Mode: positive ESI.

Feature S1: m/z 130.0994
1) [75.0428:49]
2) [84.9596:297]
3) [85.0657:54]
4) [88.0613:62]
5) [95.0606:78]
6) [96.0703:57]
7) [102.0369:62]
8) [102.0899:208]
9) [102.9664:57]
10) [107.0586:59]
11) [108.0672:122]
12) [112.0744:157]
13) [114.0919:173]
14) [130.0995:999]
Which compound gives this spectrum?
No annotation. RT 1.4 min.

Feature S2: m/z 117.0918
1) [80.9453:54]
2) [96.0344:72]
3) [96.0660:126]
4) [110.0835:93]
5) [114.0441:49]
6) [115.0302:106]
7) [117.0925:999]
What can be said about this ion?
No confident match or formula. RT 1.6 min.

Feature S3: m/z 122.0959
1) [105.0693:999] [C8H9+ (NH3 lost)]
2) [106.0738:46]
3) [122.0952:304] [precursor]
Annotation?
Composition C8H12N+; not identified further. Class: Benzene and substituted derivatives. RT 1.7 min.

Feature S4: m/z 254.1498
1) [86.0967:17] [C5H12N+ (C7H8N2O3 lost)]
2) [89.0587:44]
3) [97.0759:12]
4) [109.0757:20] [C6H9N2+ (C6H11NO3 lost)]
5) [110.0840:13]
6) [133.0843:35]
7) [137.0709:21] [C7H9N2O+ (C5H11NO2 lost)]
8) [155.0834:13]
9) [208.1443:388] [C11H18N3O+ (CH2O2 lost)]
10) [209.1475:71]
11) [239.1488:126]
12) [254.1499:999] [precursor]
What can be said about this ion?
Likely formula C12H19N3O3 ([M+H]+, ion C12H20N3O3+). Class: Carboxylic acids and derivatives. RT 2.4 min.

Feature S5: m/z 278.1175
1) [167.0720:138] [C12H9N+•]
2) [183.0677:188] [C12H9NO+•]
3) [184.0755:999] [C12H10NO+ (C6H6O lost)]
4) [185.0786:140]
5) [278.1176:376] [precursor]
Annotation?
Best formula C18H15NO2 as [M+H]+; not identified further. RT 2.8 min.

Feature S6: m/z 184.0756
1) [153.1033:9]
2) [154.0667:11]
3) [156.0784:11]
4) [166.0666:13]
5) [167.0720:106] [C12H9N+•]
6) [168.0780:11]
7) [184.0754:999] [precursor]
Identity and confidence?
Likely formula C12H9NO ([M+H]+, ion C12H10NO+). RT 2.8 min.
Ranked candidates for C12H9NO [M+H]+: Phenoxazine, c1ccc2c(c1)Nc1ccccc1O2 (43%); 9-oxido-9H-carbazol-9-ium, [O-][NH+]1c2ccccc2-c2ccccc21 (17%); something else (40%)

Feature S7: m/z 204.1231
1) [86.0961:492] [C5H12N+ (C4H6O4 lost)]
2) [87.0992:50]
3) [110.0960:39]
4) [130.0681:91]
5) [132.1004:161]
6) [133.1096:44]
7) [134.0667:60]
8) [158.1171:999] [C8H16NO2+ (CH2O2 lost)]
9) [162.0818:41]
10) [167.1076:44]
11) [179.0441:56]
12) [180.0783:43]
13) [186.1093:78]
14) [193.1719:44]
15) [194.1445:56]
16) [195.0455:41]
17) [200.7850:47]
18) [204.1230:337] [precursor]
Annotation?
Composition C9H18NO4+; not identified further. Another ion of the same compound would help confirm this. RT 3.0 min.

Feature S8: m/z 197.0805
1) [95.0483:176] [C6H7O+ (C4H6O3 lost)]
2) [107.0499:86]
3) [121.0278:174] [C7H5O2+ (C3H8O2 lost)]
4) [122.0286:14]
5) [133.0163:18]
6) [135.0786:60]
7) [139.0389:352] [C7H7O3+ (C3H6O lost)]
8) [140.0436:18]
9) [151.0382:32] [C8H7O3+ (C2H6O lost)]
10) [161.0564:14]
11) [179.0689:197] [C10H11O3+ (H2O lost)]
12) [183.0590:17]
13) [197.0805:999] [precursor]
Best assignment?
Likely formula C10H12O4 ([M+H]+, ion C10H13O4+). Class: Benzene and substituted derivatives. RT 3.0 min.

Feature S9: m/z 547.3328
1) [87.0435:63] [C4H7O2+]
2) [89.0592:650] [C4H9O2+]
3) [131.0700:39] [C6H11O3+]
4) [133.0856:940] [C6H13O3+]
5) [134.0898:60]
6) [175.0971:38]
7) [177.1117:492] [C8H17O4+]
8) [178.1173:52]
9) [221.1381:198] [C10H21O5+]
10) [265.1625:86]
11) [283.1743:52] [C12H27O7+]
12) [309.1901:91] [C14H29O7+]
13) [327.2010:34] [C14H31O8+]
14) [353.2179:47]
15) [415.2578:31]
16) [459.2787:50] [C20H43O11+ (C4H8O2 lost)]
17) [503.3029:52] [C22H47O12+ (C2H4O lost)]
18) [547.3342:999] [precursor]
Annotation?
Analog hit: decaethylene glycol | OCCOCCOCCOCCOCCOCCOCCOCCOCCOCCO | [M+H]+ | delta +88.0524 | +C4H8O2. (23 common, 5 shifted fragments) Likely C24H50O13, observed as [M+H]+. RT 3.1 min.

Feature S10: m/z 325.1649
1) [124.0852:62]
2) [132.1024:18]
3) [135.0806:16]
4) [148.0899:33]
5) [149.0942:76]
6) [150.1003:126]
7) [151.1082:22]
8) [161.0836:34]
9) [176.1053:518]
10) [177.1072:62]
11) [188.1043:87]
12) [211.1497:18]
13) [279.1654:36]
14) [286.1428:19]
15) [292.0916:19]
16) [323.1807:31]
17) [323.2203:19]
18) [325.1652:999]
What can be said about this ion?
No annotation. RT 3.3 min.

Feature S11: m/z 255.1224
1) [121.0279:461] [C7H5O2+ (C6H14O3 lost)]
2) [179.0694:999] [C10H11O3+ (C3H8O2 lost)]
3) [180.0740:127]
4) [197.0812:31]
Best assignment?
Likely formula C13H18O5 ([M+H]+, ion C13H19O5+). Class: Benzene and substituted derivatives. RT 3.5 min.
Ranked candidates for C13H18O5 [M+H]+: 3-hydroxypropyl 4-(3-hydroxypropoxy)benzoate, O=C(OCCCO)c1ccc(OCCCO)cc1 (21%); something else (79%)

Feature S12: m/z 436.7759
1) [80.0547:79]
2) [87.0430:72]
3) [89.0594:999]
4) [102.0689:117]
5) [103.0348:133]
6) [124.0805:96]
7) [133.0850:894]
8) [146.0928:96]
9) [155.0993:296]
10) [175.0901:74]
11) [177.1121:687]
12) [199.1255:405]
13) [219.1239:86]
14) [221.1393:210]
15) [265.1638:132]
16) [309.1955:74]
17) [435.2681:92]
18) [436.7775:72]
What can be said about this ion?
Unassigned. RT 3.5 min.

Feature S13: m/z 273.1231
1) [79.0534:20] [C6H7+ (C9H10N2O3 lost)]
2) [83.0569:13]
3) [103.0543:79] [C8H7+ (C7H10N2O3 lost)]
4) [107.0486:76] [C7H7O+ (C8H10N2O2 lost)]
5) [121.0620:11]
6) [125.0708:269] [C6H9N2O+ (C9H8O2 lost)]
7) [126.0740:19]
8) [131.0490:79] [C9H7O+ (C6H10N2O2 lost)]
9) [132.0515:13]
10) [149.0592:33] [C9H9O2+ (C6H8N2O lost)]
11) [185.1051:26]
12) [213.0975:12]
13) [227.1169:48] [C14H15N2O+ (CH2O2 lost)]
14) [228.1189:12]
15) [231.1139:16]
16) [273.1230:999] [precursor]
What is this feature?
Likely formula C15H16N2O3 ([M+H]+, ion C15H17N2O3+). RT 3.6 min.

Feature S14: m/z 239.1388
1) [83.0602:65] [C4H7N2+ (C8H12O3 lost)]
2) [125.0705:370] [C6H9N2O+ (C6H10O2 lost)]
3) [126.0718:39]
4) [193.1332:127] [C11H17N2O+ (CH2O2 lost)]
5) [197.1272:47] [C10H17N2O2+ (C2H2O lost)]
6) [239.1387:999] [precursor]
Identity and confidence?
Likely formula C12H18N2O3 ([M+H]+, ion C12H19N2O3+). RT 3.6 min.

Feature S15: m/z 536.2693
1) [80.0551:92]
2) [87.0419:86]
3) [89.0590:999] [C4H9O2+]
4) [124.0808:146]
5) [133.0852:822] [C6H13O3+]
6) [134.0893:101]
7) [146.0980:86]
8) [149.0240:119]
9) [155.0992:229]
10) [177.1116:738] [C8H17O4+]
11) [193.0494:602] [C10H9O4+]
12) [199.1221:154]
13) [221.1378:232] [C10H21O5+]
14) [243.1477:86]
15) [265.1626:129]
16) [519.2465:289]
17) [527.3044:116]
18) [536.2678:244] [precursor]
What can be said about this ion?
Likely formula C24H38O12 ([M+NH4]+, ion C24H42NO12+). RT 3.7 min.
Ranked candidates for C24H38O12 [M+NH4]+: O=C(O)c1ccccc1C(=O)OCCOCCOCCOCCOCCOCCOCCOCCO (in silico) (19%); O=C(OCCOCCOCCOCCO)c1ccccc1C(=O)OCCOCCOCCOCCO (5%); something else (76%)

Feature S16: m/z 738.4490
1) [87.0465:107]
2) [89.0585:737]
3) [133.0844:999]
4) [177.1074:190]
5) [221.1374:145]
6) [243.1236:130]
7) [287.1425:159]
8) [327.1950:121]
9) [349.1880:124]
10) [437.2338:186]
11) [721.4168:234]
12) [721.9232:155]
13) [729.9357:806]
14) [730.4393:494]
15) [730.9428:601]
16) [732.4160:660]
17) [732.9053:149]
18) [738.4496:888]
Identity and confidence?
Unknown. RT 3.7 min.

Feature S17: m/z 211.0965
1) [91.0531:16] [C7H7+ (C4H8O4 lost)]
2) [93.0701:9] [C7H9+ (C4H6O4 lost)]
3) [107.0473:16]
4) [108.0566:8]
5) [109.0635:33] [C7H9O+ (C4H6O3 lost)]
6) [121.0280:195] [C7H5O2+ (C4H10O2 lost)]
7) [121.0644:42] [C8H9O+ (C3H6O3 lost)]
8) [122.0318:10]
9) [133.0653:16] [C9H9O+ (C2H6O3 lost)]
10) [153.0544:161] [C8H9O3+ (C3H6O lost)]
11) [154.0582:23]
12) [161.0592:26] [C10H9O2+ (CH6O2 lost)]
13) [165.0942:21]
14) [179.0684:78]
15) [180.0742:22]
16) [193.0850:132] [C11H13O3+ (H2O lost)]
17) [194.0874:9]
18) [211.0964:999] [precursor]
Best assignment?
Likely formula C11H14O4 ([M+H]+, ion C11H15O4+). Class: Benzene and substituted derivatives. RT 3.8 min.
Ranked candidates for C11H14O4 [M+H]+: methyl 4-(2-hydroxypropoxy)benzoate, COC(=O)c1ccc(OCC(C)O)cc1 (40%); something else (60%)

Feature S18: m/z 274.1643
1) [84.0428:117]
2) [102.0547:134] [C4H8NO2+ (C9H16O3 lost)]
3) [109.1015:112] [C8H13+ (C5H11NO5 lost)]
4) [127.1107:384] [C8H15O+ (C5H9NO4 lost)]
5) [130.0500:705] [C5H8NO3+ (C8H16O2 lost)]
6) [148.0603:999] [C5H10NO4+ (C8H14O lost)]
7) [150.0637:70]
8) [167.0686:105]
9) [171.8483:105]
10) [178.0866:68] [C10H12NO2+ (C3H12O3 lost)]
11) [184.0801:100]
12) [184.1317:102] [C10H18NO2+ (C3H6O3 lost)]
13) [190.0937:73]
14) [204.0291:80]
15) [204.1284:68]
16) [241.0583:124]
17) [254.1366:85]
18) [274.1637:143] [precursor]
What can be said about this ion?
Likely formula C13H23NO5 ([M+H]+, ion C13H24NO5+). Class: Carboxylic acids and derivatives. RT 4.0 min.
Ranked candidates for C13H23NO5 [M+H]+: Glu-C8:0, CCCCCCCC(=O)NC(CCC(=O)O)C(=O)O (22%); 2-(4-methylheptanoylamino)pentanedioic acid, CCCC(C)CCC(=O)NC(CCC(=O)O)C(=O)O (12%); 2-methyl-3-(octanoylamino)butanedioic acid, CCCCCCCC(=O)NC(C(=O)O)C(C)C(=O)O (12%); something else (54%)

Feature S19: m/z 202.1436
1) [76.0385:999] [C2H6NO2+ (C8H14O lost)]
2) [109.1008:52] [C8H13+ (C2H7NO3 lost)]
3) [127.1114:842] [C8H15O+ (C2H5NO2 lost)]
4) [202.1443:228] [precursor]
What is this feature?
C10H19NO3, seen as [M+H]+; assigned to Capryloylglycine, CCCCCCCC(=O)NCC(=O)O. Class: Carboxylic acids and derivatives. RT 4.0 min.
Ranked candidates for C10H19NO3 [M+H]+: Capryloylglycine, CCCCCCCC(=O)NCC(=O)O (100%); something else (0%)

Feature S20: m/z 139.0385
1) [77.0387:26] [C6H5+ (CH2O3 lost)]
2) [95.0488:461] [C6H7O+ (CO2 lost)]
3) [96.0518:16]
4) [105.0425:14]
5) [113.9628:26]
6) [120.0450:22]
7) [121.0281:224] [C7H5O2+ (H2O lost)]
8) [121.0761:18]
9) [122.0334:18]
10) [126.9726:18]
11) [131.9958:21]
12) [139.0388:999] [precursor]
What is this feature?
Likely formula C7H6O3 ([M+H]+, ion C7H7O3+). RT 4.4 min.

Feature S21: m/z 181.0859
1) [95.0480:150] [C6H7O+ (C4H6O2 lost)]
2) [121.0275:155] [C7H5O2+ (C3H8O lost)]
3) [139.0380:999] [C7H7O3+ (C3H6 lost)]
4) [140.0486:52]
5) [181.0870:69] [precursor]
Annotation?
Likely formula C10H12O3 ([M+H]+, ion C10H13O3+). Class: Benzene and substituted derivatives. RT 4.4 min.
Ranked candidates for C10H12O3 [M+H]+: Propylparaben, CCCOC(=O)c1ccc(O)cc1 (35%); Isopropylparaben, CC(C)OC(=O)c1ccc(O)cc1 (26%); 4-Propoxybenzoic acid, CCCOc1ccc(C(=O)O)cc1 (5%); 4-Isopropoxybenzoic acid, CC(C)Oc1ccc(C(=O)O)cc1 (4%); something else (30%)

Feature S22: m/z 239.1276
1) [95.0484:37]
2) [121.0273:57] [C7H5O2+ (C6H14O2 lost)]
3) [135.0800:31]
4) [139.0390:176] [C7H7O3+ (C6H12O lost)]
5) [179.0708:110]
6) [197.0804:999] [C10H13O4+ (C3H6 lost)]
7) [198.0845:99]
8) [239.1261:70] [precursor]
Best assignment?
Likely formula C13H18O4 ([M+H]+, ion C13H19O4+). Class: Benzene and substituted derivatives. RT 4.7 min.
Ranked candidates for C13H18O4 [M+H]+: propan-2-yl 4-(3-hydroxypropoxy)benzoate, CC(C)OC(=O)c1ccc(OCCCO)cc1 (17%); something else (83%)

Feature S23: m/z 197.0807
1) [95.0490:217] [C6H7O+ (C4H6O3 lost)]
2) [96.0519:31]
3) [107.0481:98] [C7H7O+ (C3H6O3 lost)]
4) [121.0268:196]
5) [133.0998:33]
6) [135.0768:26]
7) [139.0385:456] [C7H7O3+ (C3H6O lost)]
8) [139.0732:29]
9) [149.0111:29]
10) [151.0743:43] [C9H11O2+ (CH2O2 lost)]
11) [161.1317:30]
12) [169.0741:28]
13) [169.1003:30]
14) [170.1485:32]
15) [179.0672:368]
16) [183.0604:33]
17) [189.1183:27]
18) [197.0795:999] [precursor]
What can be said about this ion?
Composition C10H13O4+; not identified further. Possibly formed in the source. RT 4.7 min.

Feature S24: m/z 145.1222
1) [75.0442:53] [C3H7O2+ (C5H10 lost)]
2) [83.0489:46] [C5H7O+ (C3H10O lost)]
3) [87.0417:21]
4) [89.0594:386]
5) [90.0608:17]
6) [97.1002:15]
7) [101.0583:61]
8) [103.0744:180] [C5H11O2+ (C3H6 lost)]
9) [109.1009:29] [C8H13+ (2 H2O lost)]
10) [125.0976:28]
11) [145.1223:999] [precursor]
Best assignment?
Likely formula C8H16O2 ([M+H]+, ion C8H17O2+). RT 4.8 min.
Ranked candidates for C8H16O2 [M+H]+: octanoate, CCCCCCCC(=O)O (23%); 6-Methylheptanoic acid, CC(C)CCCCC(=O)O (5%); Methyl heptanoate, CCCCCCC(=O)OC (4%); something else (68%)

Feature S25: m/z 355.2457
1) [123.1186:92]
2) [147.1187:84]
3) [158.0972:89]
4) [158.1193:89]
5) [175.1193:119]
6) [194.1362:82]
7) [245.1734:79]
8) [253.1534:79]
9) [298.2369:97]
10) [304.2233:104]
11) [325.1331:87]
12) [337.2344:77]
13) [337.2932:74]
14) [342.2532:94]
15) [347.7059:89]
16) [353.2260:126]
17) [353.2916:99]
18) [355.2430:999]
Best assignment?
No annotation. RT 4.9 min.

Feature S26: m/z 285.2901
1) [85.0981:28]
2) [86.0955:255] [C5H12N+ (C12H25NO lost)]
3) [88.1003:18]
4) [95.0889:33]
5) [97.1000:29] [C7H13+ (C10H24N2O lost)]
6) [103.1233:53] [C5H15N2+ (C12H22O lost)]
7) [201.1212:15]
8) [211.1074:16]
9) [211.2174:21]
10) [226.2136:23]
11) [229.1058:15]
12) [240.2284:19]
13) [241.1536:14]
14) [267.1945:29]
15) [268.2650:108]
16) [269.2673:20]
17) [273.1517:16]
18) [285.2900:999] [precursor]
What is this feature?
Likely formula C17H36N2O ([M+H]+, ion C17H37N2O+). RT 5.0 min.

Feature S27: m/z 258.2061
1) [86.0956:449] [C5H12N+ (C9H16O3 lost)]
2) [127.1109:118] [C8H15O+ (C6H13NO2 lost)]
3) [132.1014:999] [C6H14NO2+ (C8H14O lost)]
4) [133.1052:78]
5) [212.2014:116]
6) [258.2051:126] [precursor]
Which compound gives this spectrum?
Likely formula C14H27NO3 ([M+H]+, ion C14H28NO3+). Class: Carboxylic acids and derivatives. RT 5.1 min.
Ranked candidates for C14H27NO3 [M+H]+: Leu-C8:0, CCCCCCCC(=O)NC(CC(C)C)C(=O)O (14%); 3-methyl-2-(octanoylamino)pentanoic acid, CCCCCCCC(=O)NC(C(=O)O)C(C)CC (in silico) (6%); something else (80%)

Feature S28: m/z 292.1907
1) [120.0804:703] [C8H10N+ phenylalanine immonium]
2) [121.0830:40]
3) [127.1109:51] [C8H15O+ (C9H11NO2 lost)]
4) [166.0857:999] [C9H12NO2+ (C8H14O lost)]
5) [167.0882:113]
6) [292.1908:80] [precursor]
What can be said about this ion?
[M+H]+, C17H25NO3, c1ccc(CC(NC(=O)CCCCCCC)C(=O)O)cc1, Phe-C8:0 [level 2]. RT 5.2 min.

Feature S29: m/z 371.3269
1) [268.2633:999] [C17H34NO+ (C4H9NO2 lost)]
2) [269.2671:176]
3) [371.3264:130] [precursor]
Annotation?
Composition C21H43N2O3+; not identified further. RT 5.4 min.

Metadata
Source: Homo sapiens
Instrument: maXis
Study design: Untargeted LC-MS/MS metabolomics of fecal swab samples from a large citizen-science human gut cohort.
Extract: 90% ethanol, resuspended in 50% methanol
Material: feces
Clinical group: unhealthy (not otherwise specified)
Project: AmericanGut3K dataset
